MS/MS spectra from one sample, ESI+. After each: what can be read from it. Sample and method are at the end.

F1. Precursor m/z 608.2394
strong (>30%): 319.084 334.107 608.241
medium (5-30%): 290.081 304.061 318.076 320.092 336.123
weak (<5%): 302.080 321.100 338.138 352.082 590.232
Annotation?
Composition C35H34N3O7+; not identified further. Confidence 0.94. CE 27.5.
Peak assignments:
- 290.081 C18H12NO3+
- 304.061 C18H10NO4+
- 318.076 C19H12NO4+
- 319.084 C19H13NO4+•
- 320.092 C19H14NO4+
- 334.107 C20H16NO4+
- 336.123 C20H18NO4+
- 608.241 C35H34N3O7+ precursor

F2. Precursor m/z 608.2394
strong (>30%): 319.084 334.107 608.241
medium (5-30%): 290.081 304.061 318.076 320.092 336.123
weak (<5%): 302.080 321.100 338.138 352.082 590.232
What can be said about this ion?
Composition C35H34N3O7+; not identified further. Confidence 0.94. CE 27.5.
Peak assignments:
- 290.081 C18H12NO3+
- 304.061 C18H10NO4+
- 318.076 C19H12NO4+
- 319.084 C19H13NO4+•
- 320.092 C19H14NO4+
- 334.107 C20H16NO4+
- 336.123 C20H18NO4+
- 608.241 C35H34N3O7+ precursor

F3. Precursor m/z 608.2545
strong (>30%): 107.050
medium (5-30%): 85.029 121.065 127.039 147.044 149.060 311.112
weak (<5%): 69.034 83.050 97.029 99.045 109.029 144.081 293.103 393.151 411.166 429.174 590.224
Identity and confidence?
Best ion formula, uncertain: C26H42NO15+. Confidence 0.84. CE 27.5.
Peak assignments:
- 69.034 C4H5O+
- 85.029 C4H5O2+
- 97.029 C5H5O2+
- 99.045 C5H7O2+
- 107.050 C7H7O+
- 109.029 C6H5O2+
- 121.065 C8H9O+
- 127.039 C6H7O3+
- 147.044 C9H7O2+
- 149.060 C9H9O2+
- 311.112 C15H19O7+
- 411.166 C20H27O9+

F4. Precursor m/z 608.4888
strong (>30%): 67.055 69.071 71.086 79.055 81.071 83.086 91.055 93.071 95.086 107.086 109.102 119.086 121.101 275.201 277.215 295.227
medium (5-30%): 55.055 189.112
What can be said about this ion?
C36H66NO6+; most likely C36H62O6 as [M+NH4]+. No structure assigned. Confidence 0.97. CE 27.5.
Peak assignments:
- 55.055 C4H7+
- 67.055 C5H7+
- 69.071 C5H9+
- 71.086 C5H11+
- 79.055 C6H7+
- 81.071 C6H9+
- 83.086 C6H11+
- 91.055 C7H7+
- 93.071 C7H9+
- 95.086 C7H11+
- 107.086 C8H11+
- 109.102 C8H13+
- 119.086 C9H11+
- 121.101 C9H13+
- 189.112 C9H17O4+
- 275.201 C18H27O2+
- 277.215 C18H29O2+
- 295.227 C18H31O3+

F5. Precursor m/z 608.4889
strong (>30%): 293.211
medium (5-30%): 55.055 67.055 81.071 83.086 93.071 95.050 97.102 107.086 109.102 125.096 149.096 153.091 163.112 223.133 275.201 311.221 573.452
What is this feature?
C36H66NO6+; most likely C36H62O6 as [M+NH4]+. No structure assigned. Confidence 0.92. CE 27.5.
Peak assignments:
- 55.055 C4H7+
- 67.055 C5H7+
- 81.071 C6H9+
- 83.086 C6H11+
- 93.071 C7H9+
- 95.050 C6H7O+
- 97.102 C7H13+
- 107.086 C8H11+
- 109.102 C8H13+
- 125.096 C8H13O+
- 149.096 C10H13O+
- 153.091 C9H13O2+
- 163.112 C11H15O+
- 223.133 C13H19O3+
- 275.201 C18H27O2+
- 293.211 C18H29O3+
- 311.221 C18H31O4+
- 573.452 C36H61O5+ (loss of H2O + NH3)

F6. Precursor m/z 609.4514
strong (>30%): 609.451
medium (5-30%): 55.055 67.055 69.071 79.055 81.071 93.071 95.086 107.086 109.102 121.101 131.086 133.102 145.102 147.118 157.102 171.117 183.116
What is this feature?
Composition C39H61O5+; not identified further. Confidence 0.95. CE 27.5.
Peak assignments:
- 67.055 C5H7+
- 69.071 C5H9+
- 79.055 C6H7+
- 81.071 C6H9+
- 93.071 C7H9+
- 95.086 C7H11+
- 107.086 C8H11+
- 109.102 C8H13+
- 121.101 C9H13+
- 131.086 C10H11+
- 133.102 C10H13+
- 145.102 C11H13+
- 147.118 C11H15+
- 157.102 C12H13+
- 171.117 C13H15+
- 183.116 C14H15+
- 609.451 C39H61O5+ precursor

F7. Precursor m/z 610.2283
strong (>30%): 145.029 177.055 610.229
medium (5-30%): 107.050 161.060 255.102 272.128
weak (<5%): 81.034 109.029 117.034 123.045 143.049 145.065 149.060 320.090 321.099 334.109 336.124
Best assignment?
C32H36NO11+; most likely C32H35NO11 as [M+H]+. No structure assigned. Confidence 0.99. CE 27.5.
Peak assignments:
- 107.050 C7H7O+
- 117.034 C8H5O+
- 123.045 C7H7O2+
- 145.029 C9H5O2+
- 145.065 C10H9O+
- 161.060 C10H9O2+
- 177.055 C10H9O3+
- 255.102 C16H15O3+
- 272.128 C16H18NO3+
- 336.124 C20H18NO4+
- 610.229 C32H36NO11+ precursor

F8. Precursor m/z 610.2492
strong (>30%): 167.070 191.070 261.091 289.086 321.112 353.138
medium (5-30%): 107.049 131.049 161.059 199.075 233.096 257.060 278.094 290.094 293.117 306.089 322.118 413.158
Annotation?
C29H40NO13+; most likely C29H36O13 as [M+NH4]+. No structure assigned. Likely class: 2-arylbenzofuran flavonoids. Confidence 0.99. CE 27.5.
Peak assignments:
- 107.049 C7H7O+
- 131.049 C9H7O+
- 161.059 C10H9O2+
- 167.070 C9H11O3+
- 191.070 C11H11O3+
- 199.075 C13H11O2+
- 233.096 C17H13O+
- 261.091 C18H13O2+
- 278.094 C18H14O3+•
- 289.086 C19H13O3+
- 290.094 C19H14O3+•
- 293.117 C19H17O3+
- 306.089 C19H14O4+•
- 321.112 C20H17O4+
- 353.138 C21H21O5+
- 413.158 C23H25O7+

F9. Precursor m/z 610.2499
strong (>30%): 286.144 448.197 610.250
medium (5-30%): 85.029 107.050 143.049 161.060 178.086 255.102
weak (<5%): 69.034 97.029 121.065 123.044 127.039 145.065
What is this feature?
C29H40NO13+; most likely C29H39NO13 as [M+H]+. No structure assigned. Likely class: Isoquinolines and derivatives. Confidence 0.99. CE 27.5.
Peak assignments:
- 85.029 C4H5O2+
- 107.050 C7H7O+
- 123.044 C7H7O2+
- 143.049 C10H7O+
- 161.060 C10H9O2+
- 178.086 C10H12NO2+
- 255.102 C16H15O3+
- 286.144 C17H20NO3+
- 448.197 C23H30NO8+
- 610.250 C29H40NO13+ precursor

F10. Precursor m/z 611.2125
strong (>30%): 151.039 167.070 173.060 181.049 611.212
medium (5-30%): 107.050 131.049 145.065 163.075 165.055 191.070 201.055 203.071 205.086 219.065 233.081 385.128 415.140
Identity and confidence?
Composition C32H35O12+; not identified further. Confidence 0.95. CE 27.5.
Peak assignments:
- 107.050 C7H7O+
- 131.049 C9H7O+
- 145.065 C10H9O+
- 151.039 C8H7O3+
- 163.075 C10H11O2+
- 165.055 C9H9O3+
- 167.070 C9H11O3+
- 173.060 C11H9O2+
- 181.049 C9H9O4+
- 191.070 C11H11O3+
- 201.055 C12H9O3+
- 203.071 C12H11O3+
- 205.086 C12H13O3+
- 219.065 C12H11O4+
- 233.081 C13H13O4+
- 385.128 C21H21O7+
- 415.140 C22H23O8+
- 611.212 C32H35O12+ precursor

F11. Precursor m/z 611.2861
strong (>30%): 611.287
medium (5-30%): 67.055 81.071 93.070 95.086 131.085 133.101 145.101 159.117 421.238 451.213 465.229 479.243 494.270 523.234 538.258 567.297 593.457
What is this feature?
C35H39N4O6+; most likely C35H38N4O6 as [M+H]+. No structure assigned. Likely class: Tetrapyrroles and derivatives. Confidence 0.93. CE 27.5.
Peak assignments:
- 67.055 C5H7+
- 81.071 C6H9+
- 93.070 C7H9+
- 95.086 C7H11+
- 131.085 C10H11+
- 133.101 C10H13+
- 145.101 C11H13+
- 159.117 C12H15+
- 465.229 C29H29N4O2+
- 494.270 C33H36NO3+
- 523.234 C31H31N4O4+ (loss of C4H8O2)
- 567.297 C34H39N4O4+ (loss of CO2)
- 611.287 C35H39N4O6+ precursor

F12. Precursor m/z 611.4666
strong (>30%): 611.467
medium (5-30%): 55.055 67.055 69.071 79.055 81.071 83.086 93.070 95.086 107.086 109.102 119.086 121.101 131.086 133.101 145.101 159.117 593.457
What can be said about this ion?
Composition C39H63O5+; not identified further. Confidence 0.99. CE 27.5.
Peak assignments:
- 55.055 C4H7+
- 67.055 C5H7+
- 69.071 C5H9+
- 79.055 C6H7+
- 81.071 C6H9+
- 83.086 C6H11+
- 93.070 C7H9+
- 95.086 C7H11+
- 107.086 C8H11+
- 109.102 C8H13+
- 119.086 C9H11+
- 121.101 C9H13+
- 131.086 C10H11+
- 133.101 C10H13+
- 145.101 C11H13+
- 159.117 C12H15+
- 593.457 C39H61O4+ (loss of H2O)
- 611.467 C39H63O5+ precursor

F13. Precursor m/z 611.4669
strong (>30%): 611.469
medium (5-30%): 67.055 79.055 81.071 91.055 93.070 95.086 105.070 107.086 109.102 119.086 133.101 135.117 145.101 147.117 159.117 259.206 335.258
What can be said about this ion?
Composition C39H63O5+; not identified further. Confidence 0.99. CE 27.5.
Peak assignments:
- 67.055 C5H7+
- 79.055 C6H7+
- 81.071 C6H9+
- 91.055 C7H7+
- 93.070 C7H9+
- 95.086 C7H11+
- 105.070 C8H9+
- 107.086 C8H11+
- 109.102 C8H13+
- 119.086 C9H11+
- 133.101 C10H13+
- 135.117 C10H15+
- 145.101 C11H13+
- 147.117 C11H15+
- 159.117 C12H15+
- 259.206 C18H27O+
- 335.258 C21H35O3+
- 611.469 C39H63O5+ precursor

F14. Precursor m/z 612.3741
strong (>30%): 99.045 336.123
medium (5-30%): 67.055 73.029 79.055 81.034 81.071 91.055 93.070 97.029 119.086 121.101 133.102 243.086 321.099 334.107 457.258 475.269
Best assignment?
Composition C32H54NO10+; not identified further. Confidence 0.94. CE 27.5.
Peak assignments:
- 67.055 C5H7+
- 73.029 C3H5O2+
- 79.055 C6H7+
- 81.034 C5H5O+
- 81.071 C6H9+
- 91.055 C7H7+
- 93.070 C7H9+
- 97.029 C5H5O2+
- 99.045 C5H7O2+
- 119.086 C9H11+
- 121.101 C9H13+
- 133.102 C10H13+
- 243.086 C11H15O6+
- 321.099 C19H15NO4+•
- 334.107 C20H16NO4+
- 336.123 C20H18NO4+

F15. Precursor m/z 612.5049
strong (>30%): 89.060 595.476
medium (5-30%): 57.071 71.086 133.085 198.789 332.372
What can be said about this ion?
C32H70NO9+; most likely C32H66O9 as [M+NH4]+. No structure assigned. Likely class: Organooxygen compounds. Confidence 0.98. CE 27.5.
Possible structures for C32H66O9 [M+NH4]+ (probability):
- CCCCCCCCCCCCCCCCOCCOCCOCCOCCOCCOCCOCCOCCO (0.49)
- other (0.51)
Peak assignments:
- 71.086 C5H11+
- 595.476 C32H67O9+ (loss of NH3)

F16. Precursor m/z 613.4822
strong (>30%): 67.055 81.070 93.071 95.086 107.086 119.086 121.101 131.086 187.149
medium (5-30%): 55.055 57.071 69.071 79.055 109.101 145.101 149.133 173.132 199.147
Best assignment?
C39H65O5+; most likely C39H64O5 as [M+H]+. No structure assigned. Likely class: Glycerolipids. Confidence 0.93. CE 27.5.
Peak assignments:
- 55.055 C4H7+
- 57.071 C4H9+
- 67.055 C5H7+
- 69.071 C5H9+
- 79.055 C6H7+
- 81.070 C6H9+
- 93.071 C7H9+
- 95.086 C7H11+
- 107.086 C8H11+
- 109.101 C8H13+
- 119.086 C9H11+
- 121.101 C9H13+
- 131.086 C10H11+
- 145.101 C11H13+
- 149.133 C11H17+
- 187.149 C14H19+
- 199.147 C15H19+

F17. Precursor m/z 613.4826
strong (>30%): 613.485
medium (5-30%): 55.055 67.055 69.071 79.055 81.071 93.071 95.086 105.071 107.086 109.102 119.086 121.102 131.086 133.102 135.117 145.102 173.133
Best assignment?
C39H65O5+; most likely C39H64O5 as [M+H]+. No structure assigned. Likely class: Glycerolipids. Confidence 0.94. CE 27.5.
Peak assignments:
- 55.055 C4H7+
- 67.055 C5H7+
- 69.071 C5H9+
- 79.055 C6H7+
- 81.071 C6H9+
- 93.071 C7H9+
- 95.086 C7H11+
- 105.071 C8H9+
- 107.086 C8H11+
- 109.102 C8H13+
- 119.086 C9H11+
- 121.102 C9H13+
- 131.086 C10H11+
- 133.102 C10H13+
- 135.117 C10H15+
- 145.102 C11H13+
- 173.133 C13H17+
- 613.485 C39H65O5+ precursor

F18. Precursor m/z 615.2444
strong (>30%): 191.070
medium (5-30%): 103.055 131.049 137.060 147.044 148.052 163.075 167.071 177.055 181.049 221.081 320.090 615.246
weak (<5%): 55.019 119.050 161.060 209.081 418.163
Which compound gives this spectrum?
C32H39O12+; most likely C32H38O12 as [M+H]+. No structure assigned. Likely class: Furanoid lignans. Confidence 0.96. CE 27.5.
Possible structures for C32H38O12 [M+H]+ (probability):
- buddlenol C, COc1cc(C(O)C(CO)Oc2c(OC)cc(C3OCC4C(c5cc(OC)c(O)c(OC)c5)OCC34)cc2OC)ccc1O (0.18)
- other (0.82)
Peak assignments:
- 103.055 C8H7+
- 119.050 C8H7O+
- 131.049 C9H7O+
- 137.060 C8H9O2+
- 147.044 C9H7O2+
- 161.060 C10H9O2+
- 163.075 C10H11O2+
- 167.071 C9H11O3+
- 177.055 C10H9O3+
- 181.049 C9H9O4+
- 191.070 C11H11O3+
- 209.081 C11H13O4+
- 221.081 C12H13O4+
- 615.246 C32H39O12+ precursor

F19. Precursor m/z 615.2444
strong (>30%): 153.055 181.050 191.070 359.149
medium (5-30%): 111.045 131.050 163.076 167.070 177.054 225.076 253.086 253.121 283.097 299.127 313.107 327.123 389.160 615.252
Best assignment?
C32H39O12+; most likely C32H38O12 as [M+H]+. No structure assigned. Confidence 0.91. CE 27.5.
Possible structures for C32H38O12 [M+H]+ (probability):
- COc1cc(C(=O)C(CO)Oc2c(OC)cc(C3Oc4c(OC)cc(CCCO)cc4C3CO)cc2OC)cc(OC)c1O (in silico) (0.21)
- other (0.79)
Peak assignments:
- 111.045 C6H7O2+
- 131.050 C9H7O+
- 153.055 C8H9O3+
- 163.076 C10H11O2+
- 167.070 C9H11O3+
- 177.054 C10H9O3+
- 181.050 C9H9O4+
- 191.070 C11H11O3+
- 225.076 C11H13O5+
- 253.086 C16H13O3+
- 283.097 C17H15O4+
- 299.127 C18H19O4+
- 313.107 C18H17O5+
- 327.123 C19H19O5+
- 359.149 C20H23O6+
- 389.160 C21H25O7+

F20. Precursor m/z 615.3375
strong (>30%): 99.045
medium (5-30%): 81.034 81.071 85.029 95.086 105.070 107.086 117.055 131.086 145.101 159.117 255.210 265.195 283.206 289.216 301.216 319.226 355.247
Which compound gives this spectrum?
Composition C31H51O12+; not identified further. Confidence 0.91. CE 27.5.
Peak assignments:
- 81.034 C5H5O+
- 81.071 C6H9+
- 85.029 C4H5O2+
- 95.086 C7H11+
- 99.045 C5H7O2+
- 105.070 C8H9+
- 107.086 C8H11+
- 117.055 C5H9O3+
- 131.086 C10H11+
- 145.101 C11H13+
- 159.117 C12H15+
- 255.210 C19H27+
- 265.195 C20H25+
- 283.206 C20H27O+
- 289.216 C19H29O2+
- 301.216 C20H29O2+
- 319.226 C20H31O3+
- 355.247 C20H35O5+

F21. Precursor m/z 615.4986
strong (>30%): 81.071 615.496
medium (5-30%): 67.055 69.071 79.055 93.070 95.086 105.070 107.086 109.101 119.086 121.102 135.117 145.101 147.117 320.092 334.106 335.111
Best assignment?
C39H67O5+; most likely C39H66O5 as [M+H]+. No structure assigned. Likely class: Glycerolipids. Confidence 0.91. CE 27.5.
Peak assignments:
- 67.055 C5H7+
- 69.071 C5H9+
- 79.055 C6H7+
- 81.071 C6H9+
- 93.070 C7H9+
- 95.086 C7H11+
- 105.070 C8H9+
- 107.086 C8H11+
- 109.101 C8H13+
- 119.086 C9H11+
- 121.102 C9H13+
- 135.117 C10H15+
- 145.101 C11H13+
- 147.117 C11H15+
- 615.496 C39H67O5+ precursor

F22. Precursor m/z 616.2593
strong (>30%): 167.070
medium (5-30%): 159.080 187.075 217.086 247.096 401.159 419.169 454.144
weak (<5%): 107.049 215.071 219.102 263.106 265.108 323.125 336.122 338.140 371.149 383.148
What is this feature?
C28H42NO14+; most likely C28H38O14 as [M+NH4]+. No structure assigned. Likely class: Lignan glycosides. Confidence 0.99. CE 27.5.
Peak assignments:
- 107.049 C7H7O+
- 159.080 C11H11O+
- 167.070 C9H11O3+
- 187.075 C12H11O2+
- 217.086 C13H13O3+
- 247.096 C14H15O4+
- 265.108 C14H17O5+
- 338.140 C20H20NO4+
- 419.169 C22H27O8+

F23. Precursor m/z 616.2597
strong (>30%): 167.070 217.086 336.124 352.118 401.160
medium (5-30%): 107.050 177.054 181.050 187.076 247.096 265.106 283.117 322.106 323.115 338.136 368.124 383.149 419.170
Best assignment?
Composition C28H42NO14+; not identified further. Confidence 1.00. CE 27.5.
Peak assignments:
- 107.050 C7H7O+
- 167.070 C9H11O3+
- 177.054 C10H9O3+
- 181.050 C9H9O4+
- 187.076 C12H11O2+
- 217.086 C13H13O3+
- 247.096 C14H15O4+
- 265.106 C14H17O5+
- 283.117 C14H19O6+
- 322.106 C19H16NO4+
- 323.115 C19H17NO4+•
- 336.124 C20H18NO4+
- 338.136 C17H22O7+•
- 419.170 C22H27O8+

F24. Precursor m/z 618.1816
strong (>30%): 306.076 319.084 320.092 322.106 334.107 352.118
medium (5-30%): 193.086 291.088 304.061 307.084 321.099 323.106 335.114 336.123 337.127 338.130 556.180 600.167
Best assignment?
Best ion formula, uncertain: C29H32NO14+. Confidence 0.65. CE 27.5.
Peak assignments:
- 193.086 C11H13O3+
- 291.088 C18H13NO3+•
- 304.061 C18H10NO4+
- 306.076 C18H12NO4+
- 307.084 C18H13NO4+•
- 319.084 C19H13NO4+•
- 320.092 C19H14NO4+
- 321.099 C19H15NO4+•
- 322.106 C19H16NO4+
- 334.107 C20H16NO4+
- 335.114 C20H17NO4+•
- 336.123 C20H18NO4+
- 338.130 C24H18O2+•
- 352.118 C20H18NO5+
- 556.180 C28H30NO11+ (loss of CH2O3)

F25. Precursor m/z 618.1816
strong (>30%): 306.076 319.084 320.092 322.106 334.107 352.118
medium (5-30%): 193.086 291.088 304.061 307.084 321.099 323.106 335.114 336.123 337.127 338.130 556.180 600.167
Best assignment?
Best ion formula, uncertain: C29H32NO14+. Confidence 0.65. CE 27.5.
Peak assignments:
- 193.086 C11H13O3+
- 291.088 C18H13NO3+•
- 304.061 C18H10NO4+
- 306.076 C18H12NO4+
- 307.084 C18H13NO4+•
- 319.084 C19H13NO4+•
- 320.092 C19H14NO4+
- 321.099 C19H15NO4+•
- 322.106 C19H16NO4+
- 334.107 C20H16NO4+
- 335.114 C20H17NO4+•
- 336.123 C20H18NO4+
- 338.130 C24H18O2+•
- 352.118 C20H18NO5+
- 556.180 C28H30NO11+ (loss of CH2O3)

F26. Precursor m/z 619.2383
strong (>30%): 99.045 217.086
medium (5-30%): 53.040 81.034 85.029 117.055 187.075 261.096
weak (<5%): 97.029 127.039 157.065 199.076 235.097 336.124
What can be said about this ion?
Composition C31H39O13+; not identified further. Likely class: Lignan glycosides. Confidence 0.96. CE 27.5.
Peak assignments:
- 53.040 C4H5+
- 81.034 C5H5O+
- 85.029 C4H5O2+
- 99.045 C5H7O2+
- 117.055 C5H9O3+
- 187.075 C12H11O2+
- 217.086 C13H13O3+

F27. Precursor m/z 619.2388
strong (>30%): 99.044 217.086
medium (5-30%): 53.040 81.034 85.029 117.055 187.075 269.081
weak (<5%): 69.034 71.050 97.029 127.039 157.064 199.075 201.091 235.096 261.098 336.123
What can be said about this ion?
Composition C31H39O13+; not identified further. Confidence 0.96. CE 27.5.
Peak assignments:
- 53.040 C4H5+
- 81.034 C5H5O+
- 85.029 C4H5O2+
- 99.044 C5H7O2+
- 117.055 C5H9O3+
- 187.075 C12H11O2+
- 217.086 C13H13O3+
- 261.098 C11H17O7+
- 269.081 C16H13O4+

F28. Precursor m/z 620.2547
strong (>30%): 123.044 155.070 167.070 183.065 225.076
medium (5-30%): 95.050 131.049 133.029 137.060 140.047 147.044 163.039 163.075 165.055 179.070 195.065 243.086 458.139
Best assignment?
C27H42NO15+; most likely C27H38O15 as [M+NH4]+. No structure assigned. Confidence 0.98. CE 27.5.
Possible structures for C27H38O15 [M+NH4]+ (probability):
- COc1cc(C(O)C(CO)Oc2c(OC)cc(C(O)C(O)CO)cc2OC)ccc1OC1OC(CO)C(O)C(O)C1O (in silico) (0.09)
- COc1cc(C(OC2OC(CO)C(O)C(O)C2O)C(CO)Oc2c(OC)cc(C(O)C(O)CO)cc2OC)ccc1O (in silico) (0.05)
- other (0.86)
Peak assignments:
- 95.050 C6H7O+
- 123.044 C7H7O2+
- 131.049 C9H7O+
- 133.029 C8H5O2+
- 137.060 C8H9O2+
- 140.047 C7H8O3+•
- 147.044 C9H7O2+
- 155.070 C8H11O3+
- 163.039 C9H7O3+
- 163.075 C10H11O2+
- 165.055 C9H9O3+
- 167.070 C9H11O3+
- 179.070 C10H11O3+
- 183.065 C9H11O4+
- 195.065 C10H11O4+
- 225.076 C11H13O5+
- 243.086 C11H15O6+

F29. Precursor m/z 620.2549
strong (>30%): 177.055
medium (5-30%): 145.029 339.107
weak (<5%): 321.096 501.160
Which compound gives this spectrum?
C27H42NO15+; most likely C27H38O15 as [M+NH4]+. No structure assigned. Likely class: Fatty Acyls. Confidence 0.98. CE 27.5.
Peak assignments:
- 145.029 C9H5O2+
- 177.055 C10H9O3+
- 321.096 C16H17O7+
- 339.107 C16H19O8+

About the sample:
Organism listed for the study: Coptis chinensis
Instrument: Q Exactive
Dataset: Reference metabolome of Coptis chinensis, several tissues, redundant spectra removed
